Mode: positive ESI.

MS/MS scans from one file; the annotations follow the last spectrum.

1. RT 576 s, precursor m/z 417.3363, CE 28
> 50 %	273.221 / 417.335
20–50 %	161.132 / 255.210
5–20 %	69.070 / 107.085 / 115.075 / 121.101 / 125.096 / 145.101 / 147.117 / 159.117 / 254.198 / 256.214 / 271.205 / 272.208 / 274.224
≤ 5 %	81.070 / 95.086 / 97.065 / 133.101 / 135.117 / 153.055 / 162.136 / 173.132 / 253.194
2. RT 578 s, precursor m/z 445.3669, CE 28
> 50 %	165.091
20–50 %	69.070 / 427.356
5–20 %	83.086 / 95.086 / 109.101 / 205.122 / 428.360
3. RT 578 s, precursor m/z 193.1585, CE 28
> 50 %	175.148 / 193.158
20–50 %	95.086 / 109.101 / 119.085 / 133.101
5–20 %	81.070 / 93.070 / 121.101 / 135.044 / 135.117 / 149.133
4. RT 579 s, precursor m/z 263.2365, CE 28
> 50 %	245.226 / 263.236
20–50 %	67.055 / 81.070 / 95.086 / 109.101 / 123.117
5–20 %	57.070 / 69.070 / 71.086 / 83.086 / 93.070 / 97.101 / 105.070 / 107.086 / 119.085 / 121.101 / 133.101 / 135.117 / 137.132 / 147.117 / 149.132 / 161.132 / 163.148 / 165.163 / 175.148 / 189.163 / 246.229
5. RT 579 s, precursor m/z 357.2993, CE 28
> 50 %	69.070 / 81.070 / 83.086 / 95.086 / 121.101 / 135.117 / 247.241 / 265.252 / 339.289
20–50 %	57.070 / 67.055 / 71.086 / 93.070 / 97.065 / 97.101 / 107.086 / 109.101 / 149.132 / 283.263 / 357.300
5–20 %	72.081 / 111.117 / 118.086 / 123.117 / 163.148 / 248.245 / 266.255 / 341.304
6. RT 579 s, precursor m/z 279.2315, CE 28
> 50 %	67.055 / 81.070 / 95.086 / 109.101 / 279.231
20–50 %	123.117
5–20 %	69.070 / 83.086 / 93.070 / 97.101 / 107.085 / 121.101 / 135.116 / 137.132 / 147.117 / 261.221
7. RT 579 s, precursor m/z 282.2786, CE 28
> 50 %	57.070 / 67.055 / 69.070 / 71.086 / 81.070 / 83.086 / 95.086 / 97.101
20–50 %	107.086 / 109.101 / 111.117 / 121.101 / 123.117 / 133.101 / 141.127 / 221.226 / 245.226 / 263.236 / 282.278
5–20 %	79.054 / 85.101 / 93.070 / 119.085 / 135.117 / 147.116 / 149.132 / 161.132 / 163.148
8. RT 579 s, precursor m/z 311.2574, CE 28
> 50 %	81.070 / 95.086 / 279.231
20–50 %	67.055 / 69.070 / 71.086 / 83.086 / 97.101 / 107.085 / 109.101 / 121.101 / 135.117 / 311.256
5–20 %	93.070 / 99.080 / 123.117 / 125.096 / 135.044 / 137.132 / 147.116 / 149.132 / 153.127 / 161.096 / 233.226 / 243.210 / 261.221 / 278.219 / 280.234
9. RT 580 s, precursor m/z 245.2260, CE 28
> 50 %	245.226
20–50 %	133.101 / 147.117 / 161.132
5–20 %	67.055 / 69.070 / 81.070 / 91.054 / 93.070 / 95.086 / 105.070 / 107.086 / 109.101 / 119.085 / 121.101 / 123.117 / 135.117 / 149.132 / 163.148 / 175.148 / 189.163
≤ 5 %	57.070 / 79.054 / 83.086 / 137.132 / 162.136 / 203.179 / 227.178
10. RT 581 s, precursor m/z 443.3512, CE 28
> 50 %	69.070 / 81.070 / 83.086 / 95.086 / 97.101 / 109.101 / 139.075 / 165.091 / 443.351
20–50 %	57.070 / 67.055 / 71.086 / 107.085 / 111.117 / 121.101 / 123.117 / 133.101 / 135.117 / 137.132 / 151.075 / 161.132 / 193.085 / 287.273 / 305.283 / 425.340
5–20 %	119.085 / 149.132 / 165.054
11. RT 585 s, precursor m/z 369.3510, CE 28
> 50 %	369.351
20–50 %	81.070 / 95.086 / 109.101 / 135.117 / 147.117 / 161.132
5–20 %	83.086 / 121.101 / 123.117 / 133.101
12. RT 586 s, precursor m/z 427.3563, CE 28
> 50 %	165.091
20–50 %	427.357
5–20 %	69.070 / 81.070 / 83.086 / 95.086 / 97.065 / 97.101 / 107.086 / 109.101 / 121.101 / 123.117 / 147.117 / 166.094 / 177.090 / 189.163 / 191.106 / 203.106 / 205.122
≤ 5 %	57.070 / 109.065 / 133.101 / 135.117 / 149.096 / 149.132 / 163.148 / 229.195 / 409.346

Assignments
1 (417.3363): Level 3: C27H44O3 | [M+H]+ | Tigogenin or isomer | CC1CCC2(OC1)OC1CC3C4CCC5CC(O)CCC5(C)C4CCC3(C)C1C2C. Compound class: Lipids and lipid-like molecules / Prenol lipids.
Annotated peaks: 69.070 C5H9+; 81.070 C6H9+; 95.086 C7H11+; 97.065 C6H9O+; 115.075 C6H11O2+; 121.101 C9H13+; 125.096 C8H13O+; 133.101 C10H13+; 135.117 C10H15+; 145.101 C11H13+; 147.117 C11H15+; 159.117 C12H15+; 161.132 C12H17+; 173.132 C13H17+; 255.210 C19H27+; 273.221 C19H29O+; 417.335 precursor
2 (445.3669): Ion formula C29H49O3+; adduct and structure open. Class: Prenol lipids.
Annotated peaks: 69.070 C5H9+; 83.086 C6H11+; 95.086 C7H11+; 109.101 C8H13+; 165.091 C10H13O2+; 205.122 C13H17O2+; 427.356 C29H47O2+
3 (193.1585): Ion formula C13H21O+; adduct and structure open. Class: Prenol lipids.
Annotated peaks: 81.070 C6H9+; 93.070 C7H9+; 95.086 C7H11+; 109.101 C8H13+; 119.085 C9H11+; 121.101 C9H13+; 133.101 C10H13+; 135.117 C10H15+; 149.133 C11H17+; 175.148 C13H19+; 193.158 precursor
4 (263.2365): Ion formula C18H31O+; adduct and structure open. Class: Fatty Acyls. Possibly formed in the source. Possibly an in-source product of 7.
Annotated peaks: 57.070 C4H9+; 67.055 C5H7+; 69.070 C5H9+; 71.086 C5H11+; 81.070 C6H9+; 83.086 C6H11+; 93.070 C7H9+; 95.086 C7H11+; 97.101 C7H13+; 105.070 C8H9+; 107.086 C8H11+; 109.101 C8H13+; 119.085 C9H11+; 121.101 C9H13+; 123.117 C9H15+; 133.101 C10H13+; 135.117 C10H15+; 137.132 C10H17+; 147.117 C11H15+; 149.132 C11H17+; 161.132 C12H17+; 163.148 C12H19+; 165.163 C12H21+; 175.148 C13H19+; 189.163 C14H21+; 245.226 C18H29+; 263.236 precursor
5 (357.2993): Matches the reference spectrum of MG 18:1: C21H40O4, ion [M+H]+. Belongs to monoacylglycerol.
Annotated peaks: 57.070 C4H9+; 67.055 C5H7+; 69.070 C5H9+; 71.086 C5H11+; 81.070 C6H9+; 83.086 C6H11+; 93.070 C7H9+; 95.086 C7H11+; 97.065 C6H9O+; 97.101 C7H13+; 107.086 C8H11+; 109.101 C8H13+; 111.117 C8H15+; 121.101 C9H13+; 123.117 C9H15+; 135.117 C10H15+; 149.132 C11H17+; 163.148 C12H19+; 247.241 C18H31+; 265.252 C18H33O+; 283.263 C18H35O2+; 339.289 C21H39O3+; 357.300 precursor
6 (279.2315): Ion formula C18H31O2+; adduct and structure open. Class: Fatty Acyls. Possibly an in-source product of 8.
Annotated peaks: 67.055 C5H7+; 69.070 C5H9+; 81.070 C6H9+; 83.086 C6H11+; 93.070 C7H9+; 95.086 C7H11+; 97.101 C7H13+; 107.085 C8H11+; 109.101 C8H13+; 121.101 C9H13+; 123.117 C9H15+; 135.116 C10H15+; 137.132 C10H17+; 147.117 C11H15+; 261.221 C18H29O+; 279.231 precursor
7 (282.2786): Ion formula C18H36NO+; adduct and structure open.
Annotated peaks: 57.070 C4H9+; 67.055 C5H7+; 69.070 C5H9+; 71.086 C5H11+; 79.054 C6H7+; 81.070 C6H9+; 83.086 C6H11+; 85.101 C6H13+; 93.070 C7H9+; 95.086 C7H11+; 97.101 C7H13+; 107.086 C8H11+; 109.101 C8H13+; 111.117 C8H15+; 119.085 C9H11+; 121.101 C9H13+; 123.117 C9H15+; 133.101 C10H13+; 135.117 C10H15+; 141.127 C9H17O+; 147.116 C11H15+; 149.132 C11H17+; 221.226 C16H29+; 282.278 precursor
8 (311.2574): Ion formula C19H35O3+; adduct and structure open.
Annotated peaks: 67.055 C5H7+; 69.070 C5H9+; 71.086 C5H11+; 81.070 C6H9+; 83.086 C6H11+; 93.070 C7H9+; 95.086 C7H11+; 97.101 C7H13+; 99.080 C6H11O+; 107.085 C8H11+; 109.101 C8H13+; 121.101 C9H13+; 123.117 C9H15+; 125.096 C8H13O+; 135.117 C10H15+; 137.132 C10H17+; 147.116 C11H15+; 149.132 C11H17+; 153.127 C10H17O+; 161.096 C11H13O+; 233.226 C17H29+; 261.221 C18H29O+; 279.231 C18H31O2+; 311.256 precursor
9 (245.2260): Ion formula C18H29+; adduct and structure open. Possibly formed in the source.
Annotated peaks: 57.070 C4H9+; 67.055 C5H7+; 69.070 C5H9+; 79.054 C6H7+; 81.070 C6H9+; 83.086 C6H11+; 91.054 C7H7+; 93.070 C7H9+; 95.086 C7H11+; 105.070 C8H9+; 107.086 C8H11+; 109.101 C8H13+; 119.085 C9H11+; 121.101 C9H13+; 123.117 C9H15+; 133.101 C10H13+; 135.117 C10H15+; 137.132 C10H17+; 147.117 C11H15+; 149.132 C11H17+; 161.132 C12H17+; 163.148 C12H19+; 175.148 C13H19+; 189.163 C14H21+; 203.179 C15H23+; 245.226 precursor
10 (443.3512): Ion formula C29H47O3+; adduct and structure open.
Annotated peaks: 57.070 C4H9+; 67.055 C5H7+; 69.070 C5H9+; 71.086 C5H11+; 81.070 C6H9+; 83.086 C6H11+; 95.086 C7H11+; 97.101 C7H13+; 107.085 C8H11+; 109.101 C8H13+; 111.117 C8H15+; 119.085 C9H11+; 121.101 C9H13+; 123.117 C9H15+; 133.101 C10H13+; 135.117 C10H15+; 137.132 C10H17+; 139.075 C8H11O2+; 149.132 C11H17+; 151.075 C9H11O2+; 161.132 C12H17+; 165.054 C9H9O3+; 165.091 C10H13O2+; 193.085 C11H13O3+; 287.273 C21H35+; 305.283 C21H37O+; 425.340 C29H45O2+; 443.351 precursor
11 (369.3510): Ion formula C27H45+; adduct and structure open. Class: Steroids and steroid derivatives.
Annotated peaks: 81.070 C6H9+; 83.086 C6H11+; 95.086 C7H11+; 109.101 C8H13+; 121.101 C9H13+; 123.117 C9H15+; 133.101 C10H13+; 135.117 C10H15+; 147.117 C11H15+; 161.132 C12H17+; 369.351 precursor
12 (427.3563): Ion formula C29H47O2+; adduct and structure open. Class: Prenol lipids.
Annotated peaks: 57.070 C4H9+; 69.070 C5H9+; 81.070 C6H9+; 83.086 C6H11+; 95.086 C7H11+; 97.065 C6H9O+; 97.101 C7H13+; 107.086 C8H11+; 109.065 C7H9O+; 109.101 C8H13+; 121.101 C9H13+; 123.117 C9H15+; 133.101 C10H13+; 135.117 C10H15+; 147.117 C11H15+; 149.096 C10H13O+; 149.132 C11H17+; 165.091 C10H13O2+; 177.090 C11H13O2+; 189.163 C14H21+; 191.106 C12H15O2+; 203.106 C13H15O2+; 205.122 C13H17O2+; 229.195 C17H25+; 409.346 C29H45O+; 427.357 precursor
